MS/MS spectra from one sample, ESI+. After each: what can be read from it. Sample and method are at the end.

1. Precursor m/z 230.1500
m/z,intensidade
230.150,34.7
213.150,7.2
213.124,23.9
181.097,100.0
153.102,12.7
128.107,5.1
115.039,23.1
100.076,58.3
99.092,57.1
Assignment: Composition C10H20N3O3+; not identified further. Retention 3.4 min.
Ranked candidates for C10H16N2O3 [M+NH4]+: 11% COC(=O)CCC(=O)NCCCCC#N (in silico) | 89% other

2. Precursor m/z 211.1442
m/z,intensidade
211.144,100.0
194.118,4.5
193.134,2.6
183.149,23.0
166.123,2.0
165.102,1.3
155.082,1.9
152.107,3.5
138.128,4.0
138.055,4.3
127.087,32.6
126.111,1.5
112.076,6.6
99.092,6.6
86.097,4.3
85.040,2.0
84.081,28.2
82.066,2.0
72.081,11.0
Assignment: Composition C11H19N2O2+; not identified further. Class: Carboxylic acids and derivatives. Retention 3.4 min.

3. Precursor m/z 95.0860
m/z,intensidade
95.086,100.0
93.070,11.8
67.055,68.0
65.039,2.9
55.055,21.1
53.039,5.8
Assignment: Composition C7H11+; not identified further. Retention 3.6 min.
Ranked candidates for C7H12O [M+H-H2O]+: 13% 2E,4Z-Heptadien-1-ol, CCC=CC=CCO | 87% other

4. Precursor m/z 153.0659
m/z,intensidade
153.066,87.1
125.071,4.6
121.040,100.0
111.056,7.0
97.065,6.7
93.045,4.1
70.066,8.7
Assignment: C7H9N2O2+; most likely C7H8N2O2 as [M+H]+. No structure assigned. Retention 3.5 min.
Ranked candidates for C7H8N2O2 [M+H]+: 39% methyl 3-(1H-imidazol-4-yl)prop-2-enoate, COC(=O)C=Cc1c[nH]cn1 | 61% other

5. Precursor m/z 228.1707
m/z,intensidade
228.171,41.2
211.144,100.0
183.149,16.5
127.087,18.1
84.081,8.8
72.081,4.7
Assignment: Assigned ions: 211.144 C11H19N2O2+, 183.149 C10H19N2O+, 127.087 C6H11N2O+, 84.081 C5H10N+, 72.081 C4H10N+. C11H22N3O2+; most likely C11H21N3O2 as [M+H]+. No structure assigned. Retention 3.4 min.
Ranked candidates for C11H21N3O2 [M+H]+: 18% 3-(4-aminobutyl)-6-propan-2-ylpiperazine-2,5-dione, CC(C)C1NC(=O)C(CCCCN)NC1=O (in silico) | 82% other

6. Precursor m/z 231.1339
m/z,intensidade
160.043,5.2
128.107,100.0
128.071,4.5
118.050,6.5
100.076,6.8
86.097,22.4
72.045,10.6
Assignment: Composition C10H19N2O4+; not identified further. Class: Carboxylic acids and derivatives. Retention 3.6 min.
Ranked candidates for C10H18N2O4 [M+H]+: 13% 2-[[(2S)-2-acetamido-4-methylpentanoyl]amino]acetic acid, CC(=O)NC(CC(C)C)C(=O)NCC(=O)O | 87% other

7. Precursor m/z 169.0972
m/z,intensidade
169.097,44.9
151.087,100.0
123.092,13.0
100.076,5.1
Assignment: Assigned ions: 151.087 C8H11N2O+, 123.092 C7H11N2+, 100.076 C5H10NO+. C8H13N2O2+; most likely C8H12N2O2 as [M+H]+. No structure assigned. Retention 3.7 min.

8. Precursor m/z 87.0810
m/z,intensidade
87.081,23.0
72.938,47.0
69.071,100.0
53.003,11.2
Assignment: Composition C5H11O+; not identified further. Retention 3.4 min.
Ranked candidates for C5H10O [M+H]+: 18% Cyclopentanol, OC1CCCC1 | 5% 2-methyl-3-buten-2-ol, C=CC(C)(C)O | 5% 2-Methyltetrahydrofuran, CC1CCCO1 | 3% 3-Methyl-3-buten-2-ol, (R)-, C=C(C)C(C)O | 69% other

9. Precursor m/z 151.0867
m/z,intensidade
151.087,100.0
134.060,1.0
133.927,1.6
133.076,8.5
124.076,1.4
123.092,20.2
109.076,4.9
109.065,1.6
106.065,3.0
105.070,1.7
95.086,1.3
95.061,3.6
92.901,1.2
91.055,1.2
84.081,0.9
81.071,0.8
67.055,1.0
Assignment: Main product ions: 133.076 C8H9N2+, 123.092 C7H11N2+. Composition C8H11N2O+; not identified further. Possibly an in-source product of scan 7. Retention 3.7 min.

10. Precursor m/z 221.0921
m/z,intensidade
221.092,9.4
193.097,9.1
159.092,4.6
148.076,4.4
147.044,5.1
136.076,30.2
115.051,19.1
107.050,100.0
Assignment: Peaks explained: 136.076 C8H10NO+, 115.051 C4H7N2O2+, 107.050 C7H7O+. Composition C11H13N2O3+; not identified further. Class: Carboxylic acids and derivatives. Retention 3.6 min.

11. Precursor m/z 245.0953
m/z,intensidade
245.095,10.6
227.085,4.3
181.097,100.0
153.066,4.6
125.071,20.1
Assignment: Fragment formulas: 227.085 C10H15N2O2S+, 181.097 C9H13N2O2+, 153.066 C7H9N2O2+, 125.071 C6H9N2O+. C10H17N2O3S+; most likely C10H16N2O3S as [M+H]+. No structure assigned. Retention 3.5 min.
Ranked candidates for C10H16N2O3S [M+H]+: 37% Cyclo(L-Pro-OMet), C[S+]([O-])CCC1NC(=O)C2CCCN2C1=O | 63% other

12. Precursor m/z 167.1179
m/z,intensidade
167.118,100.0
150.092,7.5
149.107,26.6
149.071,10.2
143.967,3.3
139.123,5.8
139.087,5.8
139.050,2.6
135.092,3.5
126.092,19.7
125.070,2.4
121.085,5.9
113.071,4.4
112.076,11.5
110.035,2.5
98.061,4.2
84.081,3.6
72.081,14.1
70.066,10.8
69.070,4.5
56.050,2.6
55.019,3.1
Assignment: Composition C9H15N2O+; not identified further. Retention 3.5 min.

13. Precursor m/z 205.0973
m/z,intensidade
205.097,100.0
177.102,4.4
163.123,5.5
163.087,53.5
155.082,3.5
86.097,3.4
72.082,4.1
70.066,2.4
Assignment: Fragment formulas: 177.102 C10H13N2O+, 163.087 C9H11N2O+, 155.082 C7H11N2O2+. Composition C11H13N2O2+; not identified further. Retention 3.4 min.

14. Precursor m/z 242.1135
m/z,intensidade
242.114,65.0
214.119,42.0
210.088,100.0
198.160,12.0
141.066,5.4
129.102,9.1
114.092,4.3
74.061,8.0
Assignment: Composition C10H16N3O4+; not identified further. Retention 3.6 min.

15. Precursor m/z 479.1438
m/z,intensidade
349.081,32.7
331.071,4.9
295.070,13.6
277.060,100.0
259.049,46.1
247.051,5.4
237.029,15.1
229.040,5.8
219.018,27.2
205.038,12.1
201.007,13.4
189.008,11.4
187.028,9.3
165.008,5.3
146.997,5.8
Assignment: Unassigned. Retention 3.5 min.

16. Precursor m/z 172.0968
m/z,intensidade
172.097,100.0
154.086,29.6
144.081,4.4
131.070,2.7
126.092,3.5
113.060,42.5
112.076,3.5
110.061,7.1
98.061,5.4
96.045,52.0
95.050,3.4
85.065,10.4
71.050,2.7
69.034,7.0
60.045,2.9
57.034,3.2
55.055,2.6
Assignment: Peaks explained: 154.086 C8H12NO2+, 113.060 C6H9O2+, 110.061 C6H8NO+, 96.045 C5H6NO+, 85.065 C5H9O+, 69.034 C4H5O+. Composition C8H14NO3+; not identified further. Retention 3.5 min.

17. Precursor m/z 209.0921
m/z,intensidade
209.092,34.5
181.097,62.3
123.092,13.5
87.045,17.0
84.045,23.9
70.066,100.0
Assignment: Fragment formulas: 181.097 C9H13N2O2+, 84.045 C4H6NO+, 70.066 C4H8N+. Composition C10H13N2O3+; not identified further. Class: Carboxylic acids and derivatives. Retention 3.6 min.

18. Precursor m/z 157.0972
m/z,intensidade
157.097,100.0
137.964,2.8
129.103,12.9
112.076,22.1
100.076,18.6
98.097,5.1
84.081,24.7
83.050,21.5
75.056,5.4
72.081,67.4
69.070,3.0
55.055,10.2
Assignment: Composition C7H13N2O2+; not identified further. Class: Carboxylic acids and derivatives. Retention 3.6 min.

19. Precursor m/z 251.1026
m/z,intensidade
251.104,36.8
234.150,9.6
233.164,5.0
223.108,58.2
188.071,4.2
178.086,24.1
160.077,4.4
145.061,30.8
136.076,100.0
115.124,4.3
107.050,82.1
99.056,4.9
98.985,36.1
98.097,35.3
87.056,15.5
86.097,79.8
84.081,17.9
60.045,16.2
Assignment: C12H15N2O4+; most likely C12H14N2O4 as [M+H]+. No structure assigned. Class: Carboxylic acids and derivatives. Retention 3.4 min.
Ranked candidates: 36% Cyclo-(D-seryl-tyrosyl), O=C1NC(Cc2ccc(O)cc2)C(=O)NC1CO as [M+H]+ | 5% Ser-Tyr, NC(CO)C(=O)NC(Cc1ccc(O)cc1)C(=O)O as [M+H-H2O]+ | 59% other

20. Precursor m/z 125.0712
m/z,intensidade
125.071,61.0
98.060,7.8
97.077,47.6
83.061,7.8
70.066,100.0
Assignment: Composition C6H9N2O+; not identified further. Retention 3.4 min.

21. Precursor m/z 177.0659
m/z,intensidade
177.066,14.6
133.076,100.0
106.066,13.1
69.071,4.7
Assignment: C9H9N2O2+; most likely C9H8N2O2 as [M+H]+. No structure assigned. Retention 3.7 min.

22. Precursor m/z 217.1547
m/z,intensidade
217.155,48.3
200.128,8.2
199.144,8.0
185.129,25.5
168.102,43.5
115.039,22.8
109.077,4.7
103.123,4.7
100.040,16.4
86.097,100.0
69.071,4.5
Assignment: Fragments: 185.129 C9H17N2O2+, 168.102 C9H14NO2+, 86.097 C5H12N+. C10H21N2O3+; most likely C10H20N2O3 as [M+H]+. No structure assigned. Class: Carboxylic acids and derivatives. Retention 3.7 min.
Ranked candidates for C10H20N2O3 [M+H]+: 14% COC(=O)CCC(=O)NCCCCCN (in silico) | 86% other

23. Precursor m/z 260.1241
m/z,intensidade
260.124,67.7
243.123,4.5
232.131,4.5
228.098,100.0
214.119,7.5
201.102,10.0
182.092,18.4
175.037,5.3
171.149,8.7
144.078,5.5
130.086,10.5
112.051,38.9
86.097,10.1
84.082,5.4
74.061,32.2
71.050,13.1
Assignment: Peaks explained: 228.098 C9H14N3O4+, 112.051 C4H6N3O+. Composition C10H18N3O5+; not identified further. Retention 3.7 min.

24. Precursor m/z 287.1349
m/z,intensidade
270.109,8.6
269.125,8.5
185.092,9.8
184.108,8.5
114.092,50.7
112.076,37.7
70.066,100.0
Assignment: Composition C11H19N4O5+; not identified further. Retention 3.6 min.

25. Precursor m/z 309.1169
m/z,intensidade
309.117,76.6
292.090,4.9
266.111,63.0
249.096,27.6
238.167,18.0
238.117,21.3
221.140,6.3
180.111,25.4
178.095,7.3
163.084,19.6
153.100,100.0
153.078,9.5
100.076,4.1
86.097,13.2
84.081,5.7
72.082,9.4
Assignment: Composition C11H18N4NaO5+; not identified further. This ion alone may not settle the call. Retention 3.6 min.

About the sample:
Organism: Caenorhabditis elegans
Acquired on: Q Exactive HF
This injection: method: MS2 acquisition: top5; genotype: glo-1 null mutant; material: spent medium (exo-metabolome)
Project: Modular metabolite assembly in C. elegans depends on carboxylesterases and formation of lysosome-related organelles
